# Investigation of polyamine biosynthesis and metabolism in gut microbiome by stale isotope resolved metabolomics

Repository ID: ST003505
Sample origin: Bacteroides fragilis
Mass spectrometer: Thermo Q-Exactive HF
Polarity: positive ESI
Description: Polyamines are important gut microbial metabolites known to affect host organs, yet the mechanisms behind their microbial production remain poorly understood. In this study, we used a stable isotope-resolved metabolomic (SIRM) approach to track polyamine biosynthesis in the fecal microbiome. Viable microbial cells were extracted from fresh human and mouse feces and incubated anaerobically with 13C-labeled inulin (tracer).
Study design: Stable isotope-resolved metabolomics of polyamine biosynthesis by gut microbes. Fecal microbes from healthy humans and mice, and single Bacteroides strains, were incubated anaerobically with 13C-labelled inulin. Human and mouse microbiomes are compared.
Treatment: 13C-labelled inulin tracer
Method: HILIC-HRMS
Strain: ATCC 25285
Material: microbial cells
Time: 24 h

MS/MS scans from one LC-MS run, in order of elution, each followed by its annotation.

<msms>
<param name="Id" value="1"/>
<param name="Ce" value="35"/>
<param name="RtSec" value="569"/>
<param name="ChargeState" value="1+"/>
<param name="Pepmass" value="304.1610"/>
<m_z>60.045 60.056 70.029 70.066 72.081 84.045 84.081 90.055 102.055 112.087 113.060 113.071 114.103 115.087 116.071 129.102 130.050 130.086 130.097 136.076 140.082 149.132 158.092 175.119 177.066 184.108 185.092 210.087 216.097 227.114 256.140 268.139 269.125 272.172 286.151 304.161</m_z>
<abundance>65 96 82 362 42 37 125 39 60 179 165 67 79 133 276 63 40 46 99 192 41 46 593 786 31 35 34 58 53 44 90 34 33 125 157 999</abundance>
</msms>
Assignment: Ion C11H22N5O5+, likely [M+H]+ of C11H21N5O5; structure open. Likely class: Carboxylic acids and derivatives. Confidence 0.96.
Fragment ions: 60.045 C2H6NO+; 70.029 C3H4NO+; 70.066 C4H8N+; 72.081 C4H10N+; 84.045 C4H6NO+; 84.081 C5H10N+; 90.055 C3H8NO2+; 102.055 C4H8NO2+; 112.087 C5H10N3+; 113.060 C6H9O2+; 113.071 C5H9N2O+; 114.103 C5H12N3+; 115.087 C5H11N2O+; 116.071 C5H10NO2+; 129.102 C6H13N2O+; 130.050 C5H8NO3+; 130.086 C6H12NO2+; 130.097 C5H12N3O+; 136.076 C8H10NO+; 140.082 C6H10N3O+; 158.092 C6H12N3O2+; 175.119 C6H15N4O2+; 184.108 C8H14N3O2+; 185.092 C8H13N2O3+; 210.087 C9H12N3O3+; 216.097 C8H14N3O4+; 227.114 C9H15N4O3+; 256.140 C10H18N5O3+; 269.125 C11H17N4O4+; 286.151 C11H20N5O4+; 304.161 C11H22N5O5+ (precursor)

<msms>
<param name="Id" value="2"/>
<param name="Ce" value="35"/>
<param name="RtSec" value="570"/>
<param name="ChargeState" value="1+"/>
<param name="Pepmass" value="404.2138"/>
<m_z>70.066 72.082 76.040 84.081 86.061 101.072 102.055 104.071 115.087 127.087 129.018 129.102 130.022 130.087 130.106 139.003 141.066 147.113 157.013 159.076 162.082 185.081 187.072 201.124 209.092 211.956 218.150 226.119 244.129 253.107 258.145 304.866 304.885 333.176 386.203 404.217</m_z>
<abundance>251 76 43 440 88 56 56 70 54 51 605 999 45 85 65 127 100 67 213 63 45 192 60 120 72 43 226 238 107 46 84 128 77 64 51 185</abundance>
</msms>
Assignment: Ion C16H30N5O7+, likely [M+H]+ of C16H29N5O7; structure open. Likely class: Polypeptides. Confidence 0.95.
Fragment ions: 70.066 C4H8N+; 72.082 C4H10N+; 76.040 C2H6NO2+; 84.081 C5H10N+; 86.061 C4H8NO+; 101.072 C4H9N2O+; 102.055 C4H8NO2+; 104.071 C4H10NO2+; 115.087 C5H11N2O+; 127.087 C6H11N2O+; 129.018 C5H5O4+; 129.102 C6H13N2O+; 130.087 C6H12NO2+; 141.066 C6H9N2O2+; 147.113 C6H15N2O2+; 157.013 C6H5O5+; 159.076 C6H11N2O3+; 185.081 C9H13O4+; 187.072 C7H11N2O4+; 201.124 C9H17N2O3+; 209.092 C10H13N2O3+; 218.150 C9H20N3O3+; 226.119 C10H16N3O3+; 244.129 C10H18N3O4+; 253.107 C13H17O5+; 258.145 C11H20N3O4+; 404.217 C16H30N5O7+ (precursor)

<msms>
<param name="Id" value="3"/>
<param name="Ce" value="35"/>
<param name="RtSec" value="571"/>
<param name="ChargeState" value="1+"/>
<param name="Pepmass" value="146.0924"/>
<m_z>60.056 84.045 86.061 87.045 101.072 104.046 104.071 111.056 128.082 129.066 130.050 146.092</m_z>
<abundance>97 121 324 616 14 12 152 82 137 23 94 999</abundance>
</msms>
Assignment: [M+H]+ of 4-guanidinobutanoic acid (C5H11N3O2); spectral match. NC(N)=NCCCC(=O)O. Class: Organic acids and derivatives / Carboxylic acids and derivatives.
Fragment ions: 86.061 C4H8NO+; 87.045 C4H7O2+ (*CCCC(=O)O); 104.071 C4H10NO2+; 111.056 C5H7N2O+; 128.082 C5H10N3O+; 129.066 C5H9N2O2+; 146.092 C5H12N3O2+ (precursor)

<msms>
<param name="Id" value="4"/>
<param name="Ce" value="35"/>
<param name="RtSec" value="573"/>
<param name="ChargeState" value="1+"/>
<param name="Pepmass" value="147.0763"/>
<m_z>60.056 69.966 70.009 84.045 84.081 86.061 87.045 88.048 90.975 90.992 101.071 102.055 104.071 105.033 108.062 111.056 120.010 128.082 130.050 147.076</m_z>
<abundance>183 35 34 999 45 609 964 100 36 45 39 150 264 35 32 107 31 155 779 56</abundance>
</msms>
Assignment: Ion C5H11N2O3+, likely [M+H]+ of C5H10N2O3; structure open. Confidence 0.95.
Fragment ions: 84.045 C4H6NO+; 86.061 C4H8NO+; 87.045 C4H7O2+; 102.055 C4H8NO2+; 104.071 C4H10NO2+; 111.056 C5H7N2O+; 130.050 C5H8NO3+; 147.076 C5H11N2O3+ (precursor)
Structure candidates for C5H10N2O3 [M+H]+, most likely first: 4-Ureido-butyric acid, NC(=O)NCCCC(=O)O (18%); Glutamine, NC(=O)CCC(N)C(=O)O (12%); something else (70%)

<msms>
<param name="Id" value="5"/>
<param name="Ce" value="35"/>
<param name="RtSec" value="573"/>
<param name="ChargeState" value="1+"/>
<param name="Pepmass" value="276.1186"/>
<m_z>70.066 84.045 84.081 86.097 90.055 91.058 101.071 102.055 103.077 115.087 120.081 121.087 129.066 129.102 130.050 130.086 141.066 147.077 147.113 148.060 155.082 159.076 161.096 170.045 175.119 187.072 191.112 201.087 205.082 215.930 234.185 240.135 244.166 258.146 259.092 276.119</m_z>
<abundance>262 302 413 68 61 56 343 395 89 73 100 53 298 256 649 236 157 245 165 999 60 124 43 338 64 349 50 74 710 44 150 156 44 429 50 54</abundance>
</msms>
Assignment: Composition C10H18N3O6+; not identified further. Confidence 1.00.
Fragment ions: 70.066 C4H8N+; 84.045 C4H6NO+; 84.081 C5H10N+; 86.097 C5H12N+; 90.055 C3H8NO2+; 101.071 C4H9N2O+; 102.055 C4H8NO2+; 115.087 C5H11N2O+; 120.081 C8H10N+; 129.066 C5H9N2O2+; 129.102 C6H13N2O+; 130.050 C5H8NO3+; 130.086 C6H12NO2+; 141.066 C6H9N2O2+; 147.077 C5H11N2O3+; 147.113 C6H15N2O2+; 148.060 C5H10NO4+; 155.082 C7H11N2O2+; 159.076 C6H11N2O3+; 170.045 C7H8NO4+; 187.072 C7H11N2O4+; 201.087 C8H13N2O4+; 205.082 C7H13N2O5+; 259.092 C10H15N2O6+; 276.119 C10H18N3O6+ (precursor)

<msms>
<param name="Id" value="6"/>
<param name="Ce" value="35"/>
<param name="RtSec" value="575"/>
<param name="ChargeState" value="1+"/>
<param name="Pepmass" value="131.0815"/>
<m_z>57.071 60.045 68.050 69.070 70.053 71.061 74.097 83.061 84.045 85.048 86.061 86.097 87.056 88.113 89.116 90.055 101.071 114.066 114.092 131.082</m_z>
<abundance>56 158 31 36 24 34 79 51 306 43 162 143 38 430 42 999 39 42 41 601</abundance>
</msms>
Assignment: Composition C5H11N2O2+; not identified further. Likely class: Carboxylic acids and derivatives. Confidence 0.99.
Fragment ions: 57.071 C4H9+; 60.045 C2H6NO+; 83.061 C4H7N2+; 84.045 C4H6NO+; 86.061 C4H8NO+; 90.055 C3H8NO2+; 131.082 C5H11N2O2+ (precursor)

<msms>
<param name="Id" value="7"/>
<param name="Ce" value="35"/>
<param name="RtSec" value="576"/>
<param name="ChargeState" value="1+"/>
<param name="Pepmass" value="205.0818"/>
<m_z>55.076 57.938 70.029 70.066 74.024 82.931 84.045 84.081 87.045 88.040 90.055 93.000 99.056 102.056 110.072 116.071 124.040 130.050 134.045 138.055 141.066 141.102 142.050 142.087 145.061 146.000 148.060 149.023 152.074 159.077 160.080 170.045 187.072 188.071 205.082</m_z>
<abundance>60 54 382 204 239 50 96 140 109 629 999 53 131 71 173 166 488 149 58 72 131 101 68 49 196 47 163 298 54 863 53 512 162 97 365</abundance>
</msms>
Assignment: Composition C7H13N2O5+; not identified further. Confidence 1.00.
Fragment ions: 70.029 C3H4NO+; 70.066 C4H8N+; 74.024 C2H4NO2+; 84.045 C4H6NO+; 84.081 C5H10N+; 87.045 C4H7O2+; 88.040 C3H6NO2+; 90.055 C3H8NO2+; 99.056 C4H7N2O+; 102.056 C4H8NO2+; 116.071 C5H10NO2+; 124.040 C6H6NO2+; 130.050 C5H8NO3+; 134.045 C4H8NO4+; 141.066 C6H9N2O2+; 142.050 C6H8NO3+; 145.061 C5H9N2O3+; 148.060 C5H10NO4+; 159.077 C6H11N2O3+; 170.045 C7H8NO4+; 187.072 C7H11N2O4+; 205.082 C7H13N2O5+ (precursor)

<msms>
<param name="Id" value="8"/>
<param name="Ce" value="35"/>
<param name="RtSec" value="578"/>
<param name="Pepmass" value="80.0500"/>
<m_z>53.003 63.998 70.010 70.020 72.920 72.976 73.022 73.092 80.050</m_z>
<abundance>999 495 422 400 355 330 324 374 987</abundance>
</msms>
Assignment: No confident match or formula.

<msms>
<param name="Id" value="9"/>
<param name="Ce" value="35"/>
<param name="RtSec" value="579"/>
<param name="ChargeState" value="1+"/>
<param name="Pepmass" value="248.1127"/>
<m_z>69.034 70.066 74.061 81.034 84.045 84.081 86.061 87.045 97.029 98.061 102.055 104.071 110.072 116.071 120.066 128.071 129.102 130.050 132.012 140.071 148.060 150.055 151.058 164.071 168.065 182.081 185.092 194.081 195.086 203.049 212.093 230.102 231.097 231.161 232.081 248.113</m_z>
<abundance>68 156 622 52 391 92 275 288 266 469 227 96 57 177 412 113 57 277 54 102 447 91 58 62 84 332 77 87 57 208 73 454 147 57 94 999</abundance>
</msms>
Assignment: Composition C10H18NO6+; not identified further. Confidence 1.00.
Fragment ions: 69.034 C4H5O+; 70.066 C4H8N+; 74.061 C3H8NO+; 81.034 C5H5O+; 84.045 C4H6NO+; 84.081 C5H10N+; 86.061 C4H8NO+; 87.045 C4H7O2+; 97.029 C5H5O2+; 98.061 C5H8NO+; 102.055 C4H8NO2+; 104.071 C4H10NO2+; 116.071 C5H10NO2+; 120.066 C4H10NO3+; 128.071 C6H10NO2+; 130.050 C5H8NO3+; 140.071 C7H10NO2+; 148.060 C5H10NO4+; 150.055 C8H8NO2+; 164.071 C9H10NO2+; 168.065 C8H10NO3+; 182.081 C9H12NO3+; 194.081 C10H12NO3+; 195.086 C7H15O6+; 212.093 C10H14NO4+; 232.081 C9H14NO6+; 248.113 C10H18NO6+ (precursor)

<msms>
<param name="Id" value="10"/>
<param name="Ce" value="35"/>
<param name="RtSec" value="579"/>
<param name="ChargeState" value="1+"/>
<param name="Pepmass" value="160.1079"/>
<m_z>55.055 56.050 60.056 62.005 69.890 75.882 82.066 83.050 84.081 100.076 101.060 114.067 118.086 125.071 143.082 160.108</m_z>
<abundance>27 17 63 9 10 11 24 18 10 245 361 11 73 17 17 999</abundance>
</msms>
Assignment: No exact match. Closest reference: 4-guanidinobutanoic acid, NC(N)=NCCCC(=O)O ([M+H]+ 146.0924), shifted by +14.0157 (+CH2). 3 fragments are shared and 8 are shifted. That gives C6H13N3O2 ([M+H]+). The link is tentative.
Fragment ions: 55.055 C4H7+; 56.050 C3H6N+; 82.066 C5H8N+; 83.050 C5H7O+; 84.081 C5H10N+; 100.076 C5H10NO+; 101.060 C5H9O2+; 118.086 C5H12NO2+; 125.071 C6H9N2O+; 143.082 C6H11N2O2+; 160.108 C6H14N3O2+ (precursor)

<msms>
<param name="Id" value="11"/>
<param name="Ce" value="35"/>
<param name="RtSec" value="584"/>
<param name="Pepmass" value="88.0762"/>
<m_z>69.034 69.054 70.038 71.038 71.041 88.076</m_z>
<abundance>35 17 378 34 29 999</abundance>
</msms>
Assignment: Not annotated.

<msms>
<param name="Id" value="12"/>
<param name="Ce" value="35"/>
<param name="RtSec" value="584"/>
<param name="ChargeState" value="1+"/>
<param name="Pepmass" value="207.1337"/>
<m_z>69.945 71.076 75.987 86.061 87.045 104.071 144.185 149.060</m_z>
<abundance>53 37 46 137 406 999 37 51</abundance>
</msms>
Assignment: Composition C8H19N2O4+; not identified further. Confidence 1.00.
Fragment ions: 86.061 C4H8NO+; 87.045 C4H7O2+; 104.071 C4H10NO2+

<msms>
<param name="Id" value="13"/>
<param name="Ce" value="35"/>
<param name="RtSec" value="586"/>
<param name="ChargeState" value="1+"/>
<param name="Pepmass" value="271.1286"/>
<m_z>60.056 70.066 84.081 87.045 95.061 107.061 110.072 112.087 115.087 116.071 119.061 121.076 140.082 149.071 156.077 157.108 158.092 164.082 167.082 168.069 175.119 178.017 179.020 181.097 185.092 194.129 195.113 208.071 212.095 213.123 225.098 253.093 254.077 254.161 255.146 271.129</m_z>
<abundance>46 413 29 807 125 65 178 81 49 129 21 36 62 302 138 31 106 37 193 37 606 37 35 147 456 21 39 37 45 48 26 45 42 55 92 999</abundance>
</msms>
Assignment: Composition C12H19N2O5+; not identified further. Another ion of the same compound would help confirm this. Confidence 0.93.
Fragment ions: 70.066 C4H8N+; 87.045 C4H7O2+; 95.061 C5H7N2+; 107.061 C6H7N2+; 115.087 C5H11N2O+; 116.071 C5H10NO2+; 121.076 C7H9N2+; 149.071 C8H9N2O+; 167.082 C8H11N2O2+; 181.097 C9H13N2O2+; 185.092 C8H13N2O3+; 195.113 C10H15N2O2+; 213.123 C10H17N2O3+; 271.129 C12H19N2O5+ (precursor)

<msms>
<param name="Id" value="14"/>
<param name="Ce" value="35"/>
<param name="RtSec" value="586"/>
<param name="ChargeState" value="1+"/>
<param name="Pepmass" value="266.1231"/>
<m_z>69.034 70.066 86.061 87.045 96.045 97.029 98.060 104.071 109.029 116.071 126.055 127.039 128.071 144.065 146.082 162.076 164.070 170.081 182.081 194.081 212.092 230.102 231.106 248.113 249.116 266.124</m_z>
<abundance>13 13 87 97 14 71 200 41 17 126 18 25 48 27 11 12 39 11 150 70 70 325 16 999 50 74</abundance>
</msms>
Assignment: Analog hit: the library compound | O=CC(NCC(O)CO)C(O)C(O)C(O)CO | [M+H]+ | delta +12.0000 | +C. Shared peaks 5, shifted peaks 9. Formula C10H19NO7, [M+H]+. Treat the relationship as a lead only.
Fragment ions: 86.061 C4H8NO+; 96.045 C5H6NO+; 97.029 C5H5O2+; 98.060 C5H8NO+; 104.071 C4H10NO2+; 109.029 C6H5O2+; 116.071 C5H10NO2+; 126.055 C6H8NO2+; 127.039 C6H7O3+; 128.071 C6H10NO2+; 144.065 C6H10NO3+; 146.082 C6H12NO3+; 164.070 C9H10NO2+; 170.081 C8H12NO3+; 182.081 C9H12NO3+; 194.081 C10H12NO3+; 212.092 C10H14NO4+; 230.102 C10H16NO5+; 248.113 C10H18NO6+; 266.124 C10H20NO7+ (precursor)

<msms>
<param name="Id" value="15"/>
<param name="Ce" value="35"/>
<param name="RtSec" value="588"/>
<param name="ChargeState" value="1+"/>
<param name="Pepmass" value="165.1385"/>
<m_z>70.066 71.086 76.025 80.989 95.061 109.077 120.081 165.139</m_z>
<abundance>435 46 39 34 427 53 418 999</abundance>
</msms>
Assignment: Composition C10H17N2+; not identified further. Confidence 0.93.
Fragment ions: 70.066 C4H8N+; 71.086 C5H11+; 95.061 C5H7N2+; 109.077 C6H9N2+; 120.081 C8H10N+; 165.139 C10H17N2+ (precursor)
Structure candidates for C10H16N2 [M+H]+, most likely first: N-(2,2-dimethylpropyl)-1-(1H-pyrrol-2-yl)methanimine, CC(C)(C)CN=Cc1ccc[nH]1 (12%); N-(2-methylbutan-2-yl)-1-(1H-pyrrol-2-yl)methanimine, CCC(C)(C)N=Cc1ccc[nH]1 (5%); 4,4-dimethyl-1,5,6,7-tetrahydroindol-2-amine, CC1(C)CCCc2[nH]c(N)cc21 (4%); something else (79%)

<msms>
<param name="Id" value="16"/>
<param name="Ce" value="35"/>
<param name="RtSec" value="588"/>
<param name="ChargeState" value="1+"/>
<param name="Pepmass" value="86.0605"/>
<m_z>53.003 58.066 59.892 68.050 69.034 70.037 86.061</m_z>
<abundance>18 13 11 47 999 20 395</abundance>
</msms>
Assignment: Composition C4H8NO+; not identified further. Confidence 0.92.
Fragment ions: 68.050 C4H6N+; 69.034 C4H5O+; 86.061 C4H8NO+ (precursor)

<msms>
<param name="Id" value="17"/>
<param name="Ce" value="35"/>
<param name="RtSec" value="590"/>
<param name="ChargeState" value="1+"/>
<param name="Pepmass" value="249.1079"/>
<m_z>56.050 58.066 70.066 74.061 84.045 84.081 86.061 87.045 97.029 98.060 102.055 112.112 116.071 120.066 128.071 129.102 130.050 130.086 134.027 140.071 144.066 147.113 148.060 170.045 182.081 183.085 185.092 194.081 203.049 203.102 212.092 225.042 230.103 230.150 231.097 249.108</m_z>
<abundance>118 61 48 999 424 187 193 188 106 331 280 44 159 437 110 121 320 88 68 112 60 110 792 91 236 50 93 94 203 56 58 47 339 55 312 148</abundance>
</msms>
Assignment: Ion C9H17N2O6+, likely [M+H]+ of C9H16N2O6; structure open. Likely class: Carboxylic acids and derivatives. Confidence 0.99.
Fragment ions: 56.050 C3H6N+; 58.066 C3H8N+; 70.066 C4H8N+; 74.061 C3H8NO+; 84.045 C4H6NO+; 84.081 C5H10N+; 86.061 C4H8NO+; 87.045 C4H7O2+; 97.029 C5H5O2+; 98.060 C5H8NO+; 102.055 C4H8NO2+; 112.112 C7H14N+; 116.071 C5H10NO2+; 120.066 C4H10NO3+; 128.071 C6H10NO2+; 129.102 C6H13N2O+; 130.050 C5H8NO3+; 130.086 C6H12NO2+; 140.071 C7H10NO2+; 144.066 C6H10NO3+; 147.113 C6H15N2O2+; 148.060 C5H10NO4+; 170.045 C7H8NO4+; 185.092 C8H13N2O3+; 203.102 C8H15N2O4+; 231.097 C9H15N2O5+; 249.108 C9H17N2O6+ (precursor)

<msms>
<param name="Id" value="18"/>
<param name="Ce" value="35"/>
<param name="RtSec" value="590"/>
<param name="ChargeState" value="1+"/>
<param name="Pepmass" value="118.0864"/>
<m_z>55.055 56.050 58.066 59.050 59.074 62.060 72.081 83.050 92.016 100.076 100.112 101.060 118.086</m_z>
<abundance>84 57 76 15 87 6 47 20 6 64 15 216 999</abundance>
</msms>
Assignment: Tentative: 5-aminopentanoate (C5H11NO2, [M+H]+), NCCCCC(=O)O, or a close isomer. Ambiguous: 3-Amino-2,2-dimethylpropanoic acid (CC(C)(CN)C(=O)O) fits too. Compound class: Organic acids and derivatives > Carboxylic acids and derivatives.
Fragment ions: 55.055 C4H7+; 56.050 C3H6N+; 58.066 C3H8N+; 59.050 C3H7O+; 83.050 C5H7O+; 100.076 C5H10NO+; 101.060 C5H9O2+; 118.086 C5H12NO2+ (precursor)
